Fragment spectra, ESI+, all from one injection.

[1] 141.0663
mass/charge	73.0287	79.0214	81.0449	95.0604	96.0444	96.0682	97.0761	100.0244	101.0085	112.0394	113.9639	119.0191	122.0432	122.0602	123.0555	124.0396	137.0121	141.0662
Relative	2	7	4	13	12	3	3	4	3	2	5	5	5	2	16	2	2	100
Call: Ion C6H9N2O2+, likely [M+H]+ of C6H8N2O2; structure open. Estimated probability 0.93. Eluted at 0.3 min.
Possible structures for C6H8N2O2 [M+H]+ (probability): imidazole propionate, O=C(O)CCc1c[nH]cn1 0.46 | 2-(1,2-dihydropyrazin-2-yl)acetic acid, O=C(O)CC1C=NC=CN1 0.05 | none of these 0.49
Peaks: 73.0287 C3H5O2+ loss of C3H4N2 | 81.0449 C4H5N2+ loss of C2H4O2 | 95.0604 C5H7N2+ loss of CH2O2 | 96.0444 C5H6NO+ loss of CH3NO | 97.0761 C5H9N2+ loss of CO2 | 112.0394 C5H6NO2+ loss of CH3N | 123.0555 C6H7N2O+ loss of H2O | 124.0396 C6H6NO2+ loss of NH3 | 141.0662 precursor

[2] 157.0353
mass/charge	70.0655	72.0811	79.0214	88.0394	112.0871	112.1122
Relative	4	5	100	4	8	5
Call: The ion is C4H13O2S2+. Estimated probability 0.95. Eluted at 0.3 min.
Peaks: 79.0214 C2H7OS+ loss of C2H6OS

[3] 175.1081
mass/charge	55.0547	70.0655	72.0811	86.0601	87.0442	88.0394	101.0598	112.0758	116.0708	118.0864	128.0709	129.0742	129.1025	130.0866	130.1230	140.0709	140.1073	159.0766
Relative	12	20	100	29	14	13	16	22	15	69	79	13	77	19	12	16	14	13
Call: The ion is C7H15N2O3+. Likely class: Carboxylic acids and derivatives. May be an in-source fragment. Estimated probability 1.00. Eluted at 0.4 min.
Peaks: 55.0547 C4H7+ loss of C3H8N2O3 | 70.0655 C4H8N+ loss of C3H7NO3 | 72.0811 C4H10N+ loss of C3H5NO3 | 86.0601 C4H8NO+ loss of C3H7NO2 | 87.0442 C4H7O2+ loss of C3H8N2O | 88.0394 C3H6NO2+ loss of C4H9NO | 101.0598 C5H9O2+ loss of C2H6N2O | 112.0758 C6H10NO+ loss of CH5NO2 | 116.0708 C5H10NO2+ loss of C2H5NO | 118.0864 C5H12NO2+ loss of C2H3NO | 128.0709 C6H10NO2+ loss of CH5NO | 129.1025 C6H13N2O+ loss of CH2O2 | 130.0866 C6H12NO2+ loss of CH3NO | 140.0709 C7H10NO2+ loss of H2O + NH3 | 159.0766 C6H11N2O3+ loss of CH4

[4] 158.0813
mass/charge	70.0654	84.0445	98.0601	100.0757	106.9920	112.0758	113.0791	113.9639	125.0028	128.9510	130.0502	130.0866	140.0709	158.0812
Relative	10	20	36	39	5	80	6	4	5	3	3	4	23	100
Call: Ion C7H12NO3+, likely [M+H]+ of C7H11NO3; structure open. Estimated probability 0.85. Eluted at 0.6 min.
Possible structures for C7H11NO3 [M+H]+ (probability): 1-ethyl-5-oxopyrrolidine-2-carboxylic acid, CCN1C(=O)CCC1C(=O)O 0.16 | N-acetylproline, CC(=O)N1CCCC1C(=O)O 0.03 | none of these 0.81
Peaks: 70.0654 C4H8N+ loss of C3H4O3 | 84.0445 C4H6NO+ loss of C3H6O2 | 98.0601 C5H8NO+ loss of C2H4O2 | 100.0757 C5H10NO+ loss of C2H2O2 | 112.0758 C6H10NO+ loss of CH2O2 | 130.0866 C6H12NO2+ loss of CO | 140.0709 C7H10NO2+ loss of H2O | 158.0812 precursor

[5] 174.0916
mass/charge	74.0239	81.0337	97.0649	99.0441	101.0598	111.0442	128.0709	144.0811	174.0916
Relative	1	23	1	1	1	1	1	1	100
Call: The ion is C11H12NO+. Estimated probability 0.96. Eluted at 0.6 min.
Peaks: 81.0337 C5H5O+ loss of C6H7N | 97.0649 C6H9O+ loss of C5H3N | 174.0916 precursor

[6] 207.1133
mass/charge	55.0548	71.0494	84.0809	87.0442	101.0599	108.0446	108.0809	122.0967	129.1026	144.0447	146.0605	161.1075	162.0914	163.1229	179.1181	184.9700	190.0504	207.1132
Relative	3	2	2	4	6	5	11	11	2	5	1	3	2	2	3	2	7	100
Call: The ion is C11H15N2O2+. Estimated probability 0.97. Eluted at 0.7 min.
Peaks: 55.0548 C4H7+ loss of C7H8N2O2 | 71.0494 C4H7O+ loss of C7H8N2O | 84.0809 C5H10N+ loss of C6H5NO2 | 87.0442 C4H7O2+ loss of C7H8N2 | 101.0599 C5H9O2+ loss of C6H6N2 | 108.0446 C6H6NO+ loss of C5H9NO | 108.0809 C7H10N+ loss of C4H5NO2 | 122.0967 C8H12N+ loss of C3H3NO2 | 144.0447 C9H6NO+ loss of C2H9NO | 146.0605 C9H8NO+ loss of C2H7NO | 161.1075 C10H13N2+ loss of CH2O2 | 162.0914 C10H12NO+ loss of CH3NO | 163.1229 C10H15N2+ loss of CO2 | 179.1181 C10H15N2O+ loss of CO | 207.1132 precursor

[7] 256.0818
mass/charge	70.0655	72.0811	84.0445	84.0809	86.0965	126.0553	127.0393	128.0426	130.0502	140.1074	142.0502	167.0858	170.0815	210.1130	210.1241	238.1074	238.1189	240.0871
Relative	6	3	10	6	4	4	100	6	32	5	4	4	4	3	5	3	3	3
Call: Ion C11H14NO6+, likely [M+H]+ of C11H13NO6; structure open. Likely class: Carboxylic acids and derivatives. Estimated probability 0.83. Eluted at 0.7 min.
Possible structures for C11H13NO6 [M+H]+ (probability): Cc1occc(=O)c1OC(=O)CCC(N)C(=O)O (in silico) 0.13 | none of these 0.87
Peaks: 70.0655 C4H8N+ loss of C7H6O6 | 84.0445 C4H6NO+ loss of C7H8O5 | 84.0809 C5H10N+ loss of C6H4O6 | 126.0553 C6H8NO2+ loss of C5H6O4 | 127.0393 C6H7O3+ loss of C5H7NO3 | 130.0502 C5H8NO3+ loss of C6H6O3 | 140.1074 C8H14NO+ loss of C3O5 | 142.0502 C6H8NO3+ loss of C5H6O3 | 170.0815 C8H12NO3+ loss of C3H2O3

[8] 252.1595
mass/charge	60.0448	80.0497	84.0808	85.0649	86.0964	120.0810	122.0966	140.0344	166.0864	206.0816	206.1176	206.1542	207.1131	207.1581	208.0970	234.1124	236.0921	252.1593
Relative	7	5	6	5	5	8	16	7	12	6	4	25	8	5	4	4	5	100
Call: The ion is C14H22NO3+. Estimated probability 0.99. Eluted at 0.9 min.
Peaks: 60.0448 C2H6NO+ loss of C12H16O2 | 80.0497 C5H6N+ loss of C9H16O3 | 84.0808 C5H10N+ loss of C9H12O3 | 85.0649 C5H9O+ loss of C9H13NO2 | 86.0964 C5H12N+ loss of C9H10O3 | 120.0810 C8H10N+ loss of C6H12O3 | 122.0966 C8H12N+ loss of C6H10O3 | 140.0344 C6H6NO3+ loss of C8H16 | 166.0864 C9H12NO2+ loss of C5H10O | 206.1176 C12H16NO2+ loss of C2H6O | 206.1542 C13H20NO+ loss of CH2O2 | 208.0970 C11H14NO3+ loss of C3H8 | 252.1593 precursor

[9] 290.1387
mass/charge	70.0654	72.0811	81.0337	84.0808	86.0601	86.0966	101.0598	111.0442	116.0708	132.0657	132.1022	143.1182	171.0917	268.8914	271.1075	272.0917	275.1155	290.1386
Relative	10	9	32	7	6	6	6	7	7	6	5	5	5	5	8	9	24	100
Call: Tentative composition C16H20NO4+. Estimated probability 0.81. Eluted at 0.9 min.
Peaks: 70.0654 C4H8N+ | 72.0811 C4H10N+ | 81.0337 C5H5O+ | 84.0808 C5H10N+ | 86.0601 C4H8NO+ | 86.0966 C5H12N+ | 101.0598 C5H9O2+ loss of C11H11NO2 | 111.0442 C6H7O2+ loss of C10H13NO2 | 116.0708 C5H10NO2+ loss of C11H10O2 | 132.0657 C5H10NO3+ loss of C11H10O | 132.1022 C6H14NO2+ loss of C10H6O2 | 275.1155 C15H17NO4+• | 290.1386 precursor

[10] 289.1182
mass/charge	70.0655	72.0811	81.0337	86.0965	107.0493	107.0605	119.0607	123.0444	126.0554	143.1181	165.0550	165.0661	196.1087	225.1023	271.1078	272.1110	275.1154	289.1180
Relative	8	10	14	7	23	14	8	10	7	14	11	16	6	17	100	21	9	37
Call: Ion C15H17N2O4+, likely [M+H]+ of C15H16N2O4; structure open. Estimated probability 0.93. Eluted at 1.0 min.
Peaks: 70.0655 C4H8N+ | 72.0811 C4H10N+ | 81.0337 C5H5O+ | 86.0965 C5H12N+ | 107.0493 C7H7O+ loss of C8H10N2O3 | 107.0605 C6H7N2+ loss of C9H10O4 | 119.0607 C7H7N2+ loss of C8H10O4 | 123.0444 C7H7O2+ loss of C8H10N2O2 | 126.0554 C6H8NO2+ loss of C9H9NO2 | 165.0550 C9H9O3+ loss of C6H8N2O | 165.0661 C8H9N2O2+ loss of C7H8O2 | 225.1023 C14H13N2O+ loss of CH2O2 + H2O | 271.1078 C15H15N2O3+ loss of H2O | 289.1180 precursor

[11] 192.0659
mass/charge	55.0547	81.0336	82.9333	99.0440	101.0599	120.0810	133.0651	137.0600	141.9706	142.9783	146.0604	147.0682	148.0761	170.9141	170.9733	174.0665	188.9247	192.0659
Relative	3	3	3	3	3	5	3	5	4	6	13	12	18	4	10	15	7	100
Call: The ion is C10H10NO3+. May be an in-source fragment. Estimated probability 0.96. Eluted at 1.0 min.
Peaks: 55.0547 C4H7+ loss of C6H3NO3 | 81.0336 C5H5O+ loss of C5H5NO2 | 99.0440 C5H7O2+ loss of C5H3NO | 120.0810 C8H10N+ loss of C2O3 | 133.0651 C9H9O+ loss of CHNO2 | 137.0600 C8H9O2+ loss of C2HNO | 146.0604 C9H8NO+ loss of CH2O2 | 147.0682 C9H9NO+• | 148.0761 C9H10NO+ loss of CO2 | 192.0659 precursor

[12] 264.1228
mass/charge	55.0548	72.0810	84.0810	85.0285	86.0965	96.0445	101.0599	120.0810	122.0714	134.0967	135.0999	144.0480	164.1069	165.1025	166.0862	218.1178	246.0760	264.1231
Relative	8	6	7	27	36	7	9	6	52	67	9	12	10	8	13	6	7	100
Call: The ion is C14H18NO4+. Estimated probability 0.98. Eluted at 1.0 min.
Peaks: 55.0548 C4H7+ | 72.0810 C4H10N+ loss of C10H8O4 | 84.0810 C5H10N+ loss of C9H8O4 | 85.0285 C4H5O2+ loss of C10H13NO2 | 86.0965 C5H12N+ loss of C9H6O4 | 96.0445 C5H6NO+ loss of C9H12O3 | 101.0599 C5H9O2+ loss of C9H9NO2 | 120.0810 C8H10N+ loss of C6H8O4 | 134.0967 C9H12N+ loss of C5H6O4 | 164.1069 C10H14NO+ loss of C4H4O3 | 166.0862 C9H12NO2+ loss of C5H6O2 | 218.1178 C13H16NO2+ loss of CH2O2 | 264.1231 precursor

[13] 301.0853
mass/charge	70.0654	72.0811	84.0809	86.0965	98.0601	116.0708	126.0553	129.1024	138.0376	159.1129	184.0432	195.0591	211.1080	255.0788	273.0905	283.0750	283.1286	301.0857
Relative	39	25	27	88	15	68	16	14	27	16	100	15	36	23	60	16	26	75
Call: Ion C12H17N2O5S+, likely [M+H]+ of C12H16N2O5S; structure open. Estimated probability 0.91. Eluted at 1.0 min.
Peaks: 70.0654 C4H8N+ | 72.0811 C4H10N+ | 84.0809 C5H10N+ | 86.0965 C5H12N+ | 98.0601 C5H8NO+ | 116.0708 C5H10NO2+ loss of C7H7NO3S | 126.0553 C6H8NO2+ loss of C6H9NO3S | 129.1024 C6H13N2O+ loss of C6H4O4S | 138.0376 C7H8NS+ loss of C5H9NO5 | 184.0432 C8H10NO2S+ loss of C4H7NO3 | 195.0591 C9H11N2OS+ loss of C3H6O4 | 211.1080 C10H15N2O3+ loss of C2H2O2S | 273.0905 C11H17N2O4S+ loss of CO | 283.0750 C12H15N2O4S+ loss of H2O | 301.0857 precursor

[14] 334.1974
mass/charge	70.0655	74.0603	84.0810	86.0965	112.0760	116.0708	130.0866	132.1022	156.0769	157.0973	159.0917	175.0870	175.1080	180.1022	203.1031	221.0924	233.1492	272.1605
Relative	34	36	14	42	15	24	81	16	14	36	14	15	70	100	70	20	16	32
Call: Ion C14H28N3O6+, likely [M+H]+ of C14H27N3O6; structure open. Estimated probability 0.98. Eluted at 1.1 min.
Peaks: 70.0655 C4H8N+ | 74.0603 C3H8NO+ | 84.0810 C5H10N+ | 86.0965 C5H12N+ | 112.0760 C6H10NO+ | 116.0708 C5H10NO2+ | 130.0866 C6H12NO2+ | 132.1022 C6H14NO2+ | 156.0769 C6H10N3O2+ loss of C8H18O4 | 157.0973 C7H13N2O2+ loss of C7H15NO4 | 159.0917 C10H11N2+ loss of C4H17NO6 | 175.0870 C10H11N2O+ loss of C4H17NO5 | 175.1080 C7H15N2O3+ loss of C7H13NO3 | 180.1022 C10H14NO2+ loss of C4H14N2O4 | 203.1031 C8H15N2O4+ loss of C6H13NO2 | 221.0924 C11H13N2O3+ loss of C3H15NO3 | 233.1492 C10H21N2O4+ loss of C4H7NO2 | 272.1605 C12H22N3O4+ loss of C2H6O2

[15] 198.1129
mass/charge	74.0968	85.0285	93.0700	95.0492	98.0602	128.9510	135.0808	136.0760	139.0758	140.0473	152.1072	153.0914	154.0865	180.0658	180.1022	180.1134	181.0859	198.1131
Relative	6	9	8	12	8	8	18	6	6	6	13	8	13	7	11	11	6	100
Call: Level 4: C10H16NO3+. Eluted at 1.1 min.
Peaks: 74.0968 C4H12N+ loss of C6H4O3 | 85.0285 C4H5O2+ loss of C6H11NO | 93.0700 C7H9+ loss of C3H7NO3 | 95.0492 C6H7O+ loss of C4H9NO2 | 98.0602 C5H8NO+ loss of C5H8O2 | 135.0808 C9H11O+ loss of CH5NO2 | 136.0760 C8H10NO+ loss of C2H6O2 | 139.0758 C8H11O2+ loss of C2H5NO | 140.0473 C7H8O3+• | 152.1072 C9H14NO+ loss of CH2O2 | 153.0914 C9H13O2+ loss of CH3NO | 154.0865 C8H12NO2+ loss of C2H4O | 180.1022 C10H14NO2+ loss of H2O | 181.0859 C10H13O3+ loss of NH3 | 198.1131 precursor

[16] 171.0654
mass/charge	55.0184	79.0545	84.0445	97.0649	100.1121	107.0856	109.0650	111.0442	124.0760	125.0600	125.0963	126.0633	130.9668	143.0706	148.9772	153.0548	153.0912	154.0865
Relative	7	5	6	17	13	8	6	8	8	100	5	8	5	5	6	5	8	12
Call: Ion C8H11O4+, likely [M+H]+ of C8H10O4; structure open. Estimated probability 0.92. Eluted at 1.2 min.
Peaks: 55.0184 C3H3O+ loss of C5H8O3 | 79.0545 C6H7+ loss of C2H4O4 | 97.0649 C6H9O+ loss of C2H2O3 | 109.0650 C7H9O+ loss of CH2O3 | 111.0442 C6H7O2+ loss of C2H4O2 | 125.0600 C7H9O2+ loss of CH2O2 | 143.0706 C7H11O3+ loss of CO | 153.0548 C8H9O3+ loss of H2O

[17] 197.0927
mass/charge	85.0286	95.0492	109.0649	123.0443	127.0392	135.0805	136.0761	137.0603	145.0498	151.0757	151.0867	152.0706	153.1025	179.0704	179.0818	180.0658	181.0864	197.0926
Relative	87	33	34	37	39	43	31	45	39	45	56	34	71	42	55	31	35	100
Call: Unknown. Eluted at 1.2 min.

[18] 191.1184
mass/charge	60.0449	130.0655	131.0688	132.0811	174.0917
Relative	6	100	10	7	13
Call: The ion is C11H15N2O+. Likely class: Indoles and derivatives. Estimated probability 0.99. Eluted at 1.3 min.
Peaks: 60.0449 C2H6NO+ loss of C9H9N | 130.0655 C9H8N+ loss of C2H7NO | 132.0811 C9H10N+ loss of C2H5NO | 174.0917 C11H12NO+ loss of NH3

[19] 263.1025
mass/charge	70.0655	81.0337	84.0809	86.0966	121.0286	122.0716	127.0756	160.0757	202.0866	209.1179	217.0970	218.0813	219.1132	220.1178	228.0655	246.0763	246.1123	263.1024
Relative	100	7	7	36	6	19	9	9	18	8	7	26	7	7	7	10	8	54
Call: Ion C13H15N2O4+, likely [M+H]+ of C13H14N2O4; structure open. Estimated probability 0.84. Eluted at 1.3 min.
Peaks: 70.0655 C4H8N+ loss of C9H7NO4 | 81.0337 C5H5O+ loss of C8H10N2O3 | 84.0809 C5H10N+ loss of C8H5NO4 | 121.0286 C7H5O2+ loss of C6H10N2O2 | 127.0756 C7H11O2+ loss of C6H4N2O2 | 160.0757 C10H10NO+ loss of C3H5NO3 | 202.0866 C12H12NO2+ loss of CH3NO2 | 217.0970 C12H13N2O2+ loss of CH2O2 | 218.0813 C12H12NO3+ loss of CH3NO | 219.1132 C12H15N2O2+ loss of CO2 | 228.0655 C13H10NO3+ loss of H2O + NH3 | 246.0763 C13H12NO4+ loss of NH3 | 263.1024 precursor

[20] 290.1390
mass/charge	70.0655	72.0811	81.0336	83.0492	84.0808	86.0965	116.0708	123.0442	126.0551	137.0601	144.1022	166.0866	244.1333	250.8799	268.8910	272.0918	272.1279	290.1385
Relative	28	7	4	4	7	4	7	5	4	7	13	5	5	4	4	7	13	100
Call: The ion is C16H20NO4+. Estimated probability 0.99. Eluted at 1.4 min.
Peaks: 70.0655 C4H8N+ | 72.0811 C4H10N+ | 81.0336 C5H5O+ | 83.0492 C5H7O+ | 84.0808 C5H10N+ | 86.0965 C5H12N+ | 116.0708 C5H10NO2+ loss of C11H10O2 | 123.0442 C7H7O2+ loss of C9H13NO2 | 126.0551 C6H8NO2+ loss of C10H12O2 | 137.0601 C8H9O2+ loss of C8H11NO2 | 144.1022 C7H14NO2+ loss of C9H6O2 | 166.0866 C9H12NO2+ loss of C7H8O2 | 244.1333 C15H18NO2+ loss of CH2O2 | 272.1279 C16H18NO3+ loss of H2O | 290.1385 precursor

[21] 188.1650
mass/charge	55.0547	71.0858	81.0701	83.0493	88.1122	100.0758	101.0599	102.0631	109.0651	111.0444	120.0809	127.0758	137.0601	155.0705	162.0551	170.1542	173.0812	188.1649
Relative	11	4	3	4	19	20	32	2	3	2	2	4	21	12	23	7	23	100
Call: Ion C10H22NO2+, likely [M+H]+ of C10H21NO2; structure open. Estimated probability 0.98. Eluted at 1.4 min.
Possible structures for C10H21NO2 [M+H]+ (probability): 5-(3-methylbutylamino)pentanoic acid, CC(C)CCNCCCCC(=O)O 0.06 | 5-(pentylamino)pentanoic acid, CCCCCNCCCCC(=O)O 0.04 | none of these 0.90
Peaks: 55.0547 C4H7+ loss of C6H15NO2 | 71.0858 C5H11+ loss of C5H11NO2 | 81.0701 C6H9+ loss of C4H13NO2 | 83.0493 C5H7O+ loss of C5H15NO | 88.1122 C5H14N+ loss of C5H8O2 | 100.0758 C5H10NO+ loss of C5H12O | 101.0599 C5H9O2+ loss of C5H13N | 170.1542 C10H20NO+ loss of H2O | 188.1649 precursor

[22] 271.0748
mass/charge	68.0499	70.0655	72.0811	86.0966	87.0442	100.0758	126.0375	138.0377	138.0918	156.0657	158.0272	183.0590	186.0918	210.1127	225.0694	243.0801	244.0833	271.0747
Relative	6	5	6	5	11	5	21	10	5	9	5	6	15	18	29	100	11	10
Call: Tentative composition C11H15N2O4S+. Estimated probability 0.76. Eluted at 1.6 min.
Peaks: 68.0499 C4H6N+ | 70.0655 C4H8N+ | 72.0811 C4H10N+ loss of C7H5NO4S | 86.0966 C5H12N+ loss of C6H3NO4S | 87.0442 C4H7O2+ loss of C7H8N2O2S | 100.0758 C5H10NO+ loss of C6H5NO3S | 126.0375 C6H8NS+ loss of C5H7NO4 | 138.0377 C7H8NS+ loss of C4H7NO4 | 138.0918 C8H12NO+ loss of C3H3NO3S | 156.0657 C7H10NO3+ loss of C4H5NOS | 158.0272 C6H8NO2S+ loss of C5H7NO2 | 183.0590 C8H11N2OS+ loss of C3H4O3 | 225.0694 C10H13N2O2S+ loss of CH2O2 | 243.0801 C10H15N2O3S+ loss of CO | 271.0747 precursor

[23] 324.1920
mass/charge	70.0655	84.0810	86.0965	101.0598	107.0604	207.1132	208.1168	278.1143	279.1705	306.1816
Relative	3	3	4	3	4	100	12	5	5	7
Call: Tentative composition C16H26N3O4+. Estimated probability 0.79. Eluted at 1.8 min.
Peaks: 86.0965 C5H12N+ | 207.1132 C11H15N2O2+ loss of C5H11NO2 | 279.1705 C15H23N2O3+ loss of CH3NO | 306.1816 C16H24N3O3+ loss of H2O

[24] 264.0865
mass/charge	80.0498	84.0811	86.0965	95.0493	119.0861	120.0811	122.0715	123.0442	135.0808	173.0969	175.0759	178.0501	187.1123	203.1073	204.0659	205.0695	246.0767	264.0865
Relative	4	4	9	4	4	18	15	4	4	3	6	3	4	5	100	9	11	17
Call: The ion is C13H14NO5+. Estimated probability 0.99. Eluted at 1.8 min.
Peaks: 80.0498 C5H6N+ loss of C8H8O5 | 84.0811 C5H10N+ loss of C8H4O5 | 120.0811 C8H10N+ loss of C5H4O5 | 135.0808 C9H11O+ loss of C4H3NO4 | 175.0759 C11H11O2+ loss of C2H3NO3 | 204.0659 C11H10NO3+ loss of C2H4O2 | 246.0767 C13H12NO4+ loss of H2O | 264.0865 precursor

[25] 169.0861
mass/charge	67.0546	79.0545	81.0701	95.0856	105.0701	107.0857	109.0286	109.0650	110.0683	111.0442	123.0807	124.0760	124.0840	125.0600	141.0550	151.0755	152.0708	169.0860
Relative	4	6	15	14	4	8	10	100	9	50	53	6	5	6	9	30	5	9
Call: Not annotated. Eluted at 1.9 min.

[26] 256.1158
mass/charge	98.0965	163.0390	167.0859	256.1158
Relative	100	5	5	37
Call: Ion C10H19NNaO5+, likely [M+Na]+ of C10H19NO5; structure open. This ion alone may not settle the call. Estimated probability 0.92. Eluted at 1.9 min.
Peaks: 98.0965 C6H12N+ loss of C4H7NaO5 | 256.1158 precursor

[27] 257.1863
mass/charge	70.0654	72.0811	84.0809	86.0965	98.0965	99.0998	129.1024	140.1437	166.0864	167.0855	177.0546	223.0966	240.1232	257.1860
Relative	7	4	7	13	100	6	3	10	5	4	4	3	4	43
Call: Ion C13H25N2O3+, likely [M+H]+ of C13H24N2O3; structure open. Likely class: Carboxylic acids and derivatives. Estimated probability 0.92. Eluted at 2.0 min.
Peaks: 70.0654 C4H8N+ loss of C9H17NO3 | 72.0811 C4H10N+ loss of C9H15NO3 | 84.0809 C5H10N+ loss of C8H15NO3 | 86.0965 C5H12N+ loss of C8H13NO3 | 98.0965 C6H12N+ loss of C7H13NO3 | 140.1437 C9H18N+ loss of C4H7NO3 | 257.1860 precursor

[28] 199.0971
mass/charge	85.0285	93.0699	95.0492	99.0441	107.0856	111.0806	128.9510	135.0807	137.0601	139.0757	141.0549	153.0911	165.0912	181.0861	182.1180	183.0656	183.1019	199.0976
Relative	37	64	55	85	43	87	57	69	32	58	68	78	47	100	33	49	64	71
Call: No confident match or formula. Eluted at 2.0 min.

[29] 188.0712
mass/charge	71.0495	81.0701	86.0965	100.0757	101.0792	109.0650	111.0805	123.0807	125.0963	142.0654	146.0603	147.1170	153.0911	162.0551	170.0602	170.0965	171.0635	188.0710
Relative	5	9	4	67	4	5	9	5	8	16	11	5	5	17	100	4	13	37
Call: The ion is C11H10NO2+. May be an in-source fragment. Estimated probability 0.99. Eluted at 2.1 min.
Peaks: 142.0654 C10H8N+ loss of CH2O2 | 146.0603 C9H8NO+ loss of C2H2O | 162.0551 C9H8NO2+ loss of C2H2 | 170.0602 C11H8NO+ loss of H2O | 188.0710 precursor

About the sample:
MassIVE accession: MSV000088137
